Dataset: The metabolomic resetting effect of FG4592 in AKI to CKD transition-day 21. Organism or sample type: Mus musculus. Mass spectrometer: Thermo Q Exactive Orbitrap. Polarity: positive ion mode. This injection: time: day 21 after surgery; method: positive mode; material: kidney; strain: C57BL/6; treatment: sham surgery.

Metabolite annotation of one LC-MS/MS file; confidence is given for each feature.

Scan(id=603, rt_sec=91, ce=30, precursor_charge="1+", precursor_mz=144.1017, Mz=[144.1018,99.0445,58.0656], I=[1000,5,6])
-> The ion is C7H14NO2+. (p = 0.99).
Fragment ions: m/z 144.1018 C7H14NO2+ (precursor) | m/z 99.0445 C5H7O2+ (C2H7N lost) | m/z 58.0656 C3H8N+ (C4H6O2 lost)

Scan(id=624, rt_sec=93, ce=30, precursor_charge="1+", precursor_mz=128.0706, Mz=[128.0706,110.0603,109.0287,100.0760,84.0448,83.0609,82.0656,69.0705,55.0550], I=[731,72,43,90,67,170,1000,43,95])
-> The ion is C6H10NO2+. (p = 1.00).
Fragment ions: m/z 128.0706 C6H10NO2+ (precursor) | m/z 110.0603 C6H8NO+ (H2O lost) | m/z 100.0760 C5H10NO+ (CO lost) | m/z 84.0448 C4H6NO+ (C2H4O lost) | m/z 82.0656 C5H8N+ (CH2O2 lost) | m/z 69.0705 C5H9+ (CHNO2 lost) | m/z 55.0550 C4H7+ (C2H3NO2 lost)

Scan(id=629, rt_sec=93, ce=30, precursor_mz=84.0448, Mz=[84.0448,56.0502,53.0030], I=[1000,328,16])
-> No confident match or formula.
